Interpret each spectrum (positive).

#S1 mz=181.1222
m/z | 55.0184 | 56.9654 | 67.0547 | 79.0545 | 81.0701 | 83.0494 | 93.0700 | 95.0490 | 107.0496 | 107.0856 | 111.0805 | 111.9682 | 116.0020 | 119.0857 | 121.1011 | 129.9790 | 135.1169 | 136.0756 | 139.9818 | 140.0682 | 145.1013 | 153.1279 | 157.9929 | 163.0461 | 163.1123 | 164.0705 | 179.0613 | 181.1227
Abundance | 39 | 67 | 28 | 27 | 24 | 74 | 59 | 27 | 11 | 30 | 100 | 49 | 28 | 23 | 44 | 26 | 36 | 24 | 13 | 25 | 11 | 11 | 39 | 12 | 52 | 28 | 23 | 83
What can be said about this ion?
Ion formula C11H17O2+; adduct and structure open. (p = 1.00). Observed at 3.5 min.
Peaks: 55.0184 C3H3O+; 67.0547 C5H7+; 79.0545 C6H7+; 81.0701 C6H9+; 83.0494 C5H7O+ loss of C6H10O; 93.0700 C7H9+ loss of C4H8O2; 95.0490 C6H7O+ loss of C5H10O; 107.0496 C7H7O+ loss of C4H10O; 107.0856 C8H11+ loss of C3H6O2; 111.0805 C7H11O+ loss of C4H6O; 119.0857 C9H11+ loss of C2H6O2; 121.1011 C9H13+ loss of C2H4O2; 135.1169 C10H15+ loss of CH2O2; 145.1013 C11H13+ loss of 2 H2O; 153.1279 C10H17O+ loss of CO; 163.1123 C11H15O+ loss of H2O; 181.1227 precursor

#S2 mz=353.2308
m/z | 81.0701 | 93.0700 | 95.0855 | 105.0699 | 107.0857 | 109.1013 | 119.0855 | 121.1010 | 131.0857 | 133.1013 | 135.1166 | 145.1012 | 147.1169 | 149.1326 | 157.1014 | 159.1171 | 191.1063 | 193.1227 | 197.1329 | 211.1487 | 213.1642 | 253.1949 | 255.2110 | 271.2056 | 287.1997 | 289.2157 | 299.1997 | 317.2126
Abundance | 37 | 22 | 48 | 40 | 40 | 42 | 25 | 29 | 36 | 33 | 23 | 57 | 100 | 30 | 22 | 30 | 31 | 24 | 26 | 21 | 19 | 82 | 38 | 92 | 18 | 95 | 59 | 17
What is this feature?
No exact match. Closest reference: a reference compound, C=CC1(C)CC(O)C2(CCC3C(C)(C(=O)O)CCCC3(C)C2=O)C1 ([M+H]+ 335.2217), shifted by +18.0106 (+H2O). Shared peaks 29, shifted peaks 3. That gives C20H33O5+. The link is tentative. Observed at 3.6 min.
Peaks: 105.0699 C8H9+; 107.0857 C8H11+; 109.1013 C8H13+; 119.0855 C9H11+; 121.1010 C9H13+; 131.0857 C10H11+; 133.1013 C10H13+; 135.1166 C10H15+; 145.1012 C11H13+; 147.1169 C11H15+; 149.1326 C11H17+; 157.1014 C12H13+; 159.1171 C12H15+; 193.1227 C12H17O2+; 253.1949 C19H25+; 255.2110 C19H27+ loss of CH6O5; 271.2056 C19H27O+ loss of CH6O4; 289.2157 C19H29O2+ loss of CH2O2 + H2O; 299.1997 C20H27O2+ loss of 3 H2O; 317.2126 C20H29O3+ loss of 2 H2O

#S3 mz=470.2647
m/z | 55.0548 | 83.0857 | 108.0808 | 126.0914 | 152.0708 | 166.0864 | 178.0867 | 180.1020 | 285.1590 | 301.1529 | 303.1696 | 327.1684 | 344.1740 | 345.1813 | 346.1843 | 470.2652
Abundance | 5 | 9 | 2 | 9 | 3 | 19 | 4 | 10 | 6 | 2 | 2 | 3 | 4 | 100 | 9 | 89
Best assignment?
Ion formula C26H36N3O5+; adduct and structure open. Possibly formed in the source. (p = 0.92). Observed at 3.7 min.
Peaks: 55.0548 C4H7+; 83.0857 C6H11+; 126.0914 C7H12NO+; 166.0864 C9H12NO2+; 180.1020 C10H14NO2+; 285.1590 C17H21N2O2+; 345.1813 C19H25N2O4+; 470.2652 precursor

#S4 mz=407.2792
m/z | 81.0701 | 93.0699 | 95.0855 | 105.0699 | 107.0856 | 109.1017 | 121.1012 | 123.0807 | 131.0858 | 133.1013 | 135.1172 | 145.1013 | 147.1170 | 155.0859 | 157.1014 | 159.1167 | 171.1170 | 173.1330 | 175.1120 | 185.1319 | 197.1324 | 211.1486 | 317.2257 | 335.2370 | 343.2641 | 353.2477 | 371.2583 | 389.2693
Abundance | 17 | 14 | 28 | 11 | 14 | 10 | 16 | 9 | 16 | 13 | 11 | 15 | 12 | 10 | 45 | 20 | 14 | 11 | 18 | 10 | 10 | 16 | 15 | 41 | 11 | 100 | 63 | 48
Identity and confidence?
Likely formula C24H38O5 ([M+H]+, ion C24H39O5+). Likely class: Steroids and steroid derivatives. (p = 0.87). Observed at 3.7 min.
Candidates for C24H38O5 [M+H]+, with the chance of each: CC(CCC(=O)O)C1CCC2C3C(O)C(=O)C4CC(O)CCC4(C)C3CCC12C 9%; CC(CCC(=O)O)C1CCC2C3C(=CC(O)C12C)C1(C)CCC(O)CC1CC3O 4%; none of these 87%
Peaks: 81.0701 C6H9+; 93.0699 C7H9+; 95.0855 C7H11+; 105.0699 C8H9+; 107.0856 C8H11+; 109.1017 C8H13+; 121.1012 C9H13+; 123.0807 C8H11O+; 131.0858 C10H11+; 133.1013 C10H13+; 135.1172 C10H15+; 145.1013 C11H13+; 147.1170 C11H15+; 155.0859 C12H11+; 157.1014 C12H13+; 159.1167 C12H15+; 171.1170 C13H15+; 173.1330 C13H17+; 175.1120 C12H15O+; 185.1319 C14H17+; 197.1324 C15H17+; 211.1486 C16H19+; 317.2257 C24H29+ loss of H10O5; 335.2370 C24H31O+ loss of H8O4; 343.2641 C23H35O2+ loss of CH2O2 + H2O; 353.2477 C24H33O2+ loss of 3 H2O; 371.2583 C24H35O3+ loss of 2 H2O; 389.2693 C24H37O4+ loss of H2O

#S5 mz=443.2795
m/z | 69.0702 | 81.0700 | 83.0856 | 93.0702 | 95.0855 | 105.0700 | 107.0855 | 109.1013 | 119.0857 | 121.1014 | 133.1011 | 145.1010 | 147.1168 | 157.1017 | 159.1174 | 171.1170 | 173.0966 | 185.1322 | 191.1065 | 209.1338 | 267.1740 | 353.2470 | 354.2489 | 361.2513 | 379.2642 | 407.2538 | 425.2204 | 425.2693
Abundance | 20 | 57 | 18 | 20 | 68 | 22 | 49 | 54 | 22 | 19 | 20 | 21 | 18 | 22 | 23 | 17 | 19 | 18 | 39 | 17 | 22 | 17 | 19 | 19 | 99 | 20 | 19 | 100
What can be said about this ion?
Precursor ion composition C27H39O5+; no structure assigned. Observed at 3.7 min.
Peaks: 69.0702 C5H9+; 81.0700 C6H9+; 83.0856 C6H11+; 93.0702 C7H9+; 95.0855 C7H11+; 105.0700 C8H9+; 107.0855 C8H11+; 109.1013 C8H13+; 119.0857 C9H11+; 121.1014 C9H13+; 133.1011 C10H13+; 145.1010 C11H13+; 147.1168 C11H15+; 157.1017 C12H13+; 159.1174 C12H15+; 171.1170 C13H15+; 173.0966 C12H13O+; 185.1322 C14H17+; 191.1065 C12H15O2+; 267.1740 C19H23O+; 353.2470 C24H33O2+ loss of C3H6O3; 361.2513 C26H33O+ loss of CH6O4; 379.2642 C26H35O2+ loss of CH2O2 + H2O; 425.2693 C27H37O4+ loss of H2O

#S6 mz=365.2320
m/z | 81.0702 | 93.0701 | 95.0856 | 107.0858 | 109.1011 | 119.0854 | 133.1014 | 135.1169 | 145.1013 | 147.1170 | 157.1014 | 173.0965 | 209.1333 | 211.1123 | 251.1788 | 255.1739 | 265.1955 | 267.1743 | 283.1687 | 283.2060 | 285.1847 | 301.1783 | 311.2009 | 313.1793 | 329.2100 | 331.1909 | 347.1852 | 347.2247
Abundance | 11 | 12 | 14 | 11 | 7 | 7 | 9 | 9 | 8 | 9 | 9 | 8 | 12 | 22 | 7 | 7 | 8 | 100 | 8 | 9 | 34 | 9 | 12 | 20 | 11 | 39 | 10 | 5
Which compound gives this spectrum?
Ion formula probably C21H33O5+. (p = 0.70). Observed at 3.8 min.
Candidates for C21H32O5 [M+H]+, with the chance of each: 3a,11b,21-Trihydroxy-20-oxo-5b-pregnan-18-al, CC12CCC(O)CC1CCC1C2C(O)CC2(C=O)C(C(=O)CO)CCC12 7%; Tetrahydrocortisone, CC12CCC(O)CC1CCC1C2C(=O)CC2(C)C1CCC2(O)C(=O)CO 6%; none of these 87%
Peaks: 81.0702 C6H9+; 93.0701 C7H9+; 95.0856 C7H11+; 107.0858 C8H11+; 109.1011 C8H13+; 119.0854 C9H11+; 133.1014 C10H13+; 135.1169 C10H15+; 145.1013 C11H13+; 147.1170 C11H15+; 157.1014 C12H13+; 173.0965 C12H13O+; 251.1788 C19H23+; 255.1739 C18H23O+; 265.1955 C20H25+; 267.1743 C19H23O+ loss of C2H10O4; 283.1687 C19H23O2+ loss of C2H10O3; 283.2060 C20H27O+ loss of CH6O4; 285.1847 C19H25O2+ loss of C2H8O3; 311.2009 C21H27O2+ loss of 3 H2O; 313.1793 C20H25O3+ loss of CH8O2; 329.2100 C21H29O3+ loss of 2 H2O; 331.1909 C20H27O4+ loss of CH6O

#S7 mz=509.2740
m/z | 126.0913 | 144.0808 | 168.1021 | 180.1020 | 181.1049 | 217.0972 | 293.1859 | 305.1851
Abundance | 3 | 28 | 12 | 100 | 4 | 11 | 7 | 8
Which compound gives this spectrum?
Unassigned. Observed at 3.9 min.

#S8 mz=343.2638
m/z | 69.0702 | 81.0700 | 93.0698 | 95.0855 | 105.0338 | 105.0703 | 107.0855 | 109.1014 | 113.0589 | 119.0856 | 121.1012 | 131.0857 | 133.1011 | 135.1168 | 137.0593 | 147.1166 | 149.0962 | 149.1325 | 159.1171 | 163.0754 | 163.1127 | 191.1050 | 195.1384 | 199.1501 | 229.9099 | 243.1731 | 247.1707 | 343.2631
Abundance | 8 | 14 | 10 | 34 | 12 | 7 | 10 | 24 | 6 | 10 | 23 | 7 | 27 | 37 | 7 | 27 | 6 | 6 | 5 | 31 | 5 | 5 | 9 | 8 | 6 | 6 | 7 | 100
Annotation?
Ion formula C23H35O2+; adduct and structure open. Likely class: Steroids and steroid derivatives. (p = 0.98). Observed at 4.0 min.
Candidates, with the chance of each: CC(CCC(=O)O)C1CCC2C3CC=C4CC(O)CCC4C3CCC12C as [M+H-H2O]+ 11%; CC12CCC=CC1C=CC1C2CCC2(C)C(CCCC(=O)O)CCC12 as [M+H]+ 7%; none of these 82%
Peaks: 69.0702 C5H9+; 81.0700 C6H9+; 93.0698 C7H9+; 95.0855 C7H11+; 105.0338 C7H5O+; 105.0703 C8H9+; 107.0855 C8H11+; 109.1014 C8H13+; 113.0589 C6H9O2+; 119.0856 C9H11+; 121.1012 C9H13+; 131.0857 C10H11+; 133.1011 C10H13+; 135.1168 C10H15+; 137.0593 C8H9O2+; 147.1166 C11H15+; 149.0962 C10H13O+; 149.1325 C11H17+; 159.1171 C12H15+; 163.0754 C10H11O2+; 163.1127 C11H15O+; 195.1384 C12H19O2+; 343.2631 precursor

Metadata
Sample origin: Rattus norvegicus
MS platform: maXis
Sample: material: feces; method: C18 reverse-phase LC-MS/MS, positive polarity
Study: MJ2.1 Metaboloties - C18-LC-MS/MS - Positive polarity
Keywords: MJ2.1 metabolites
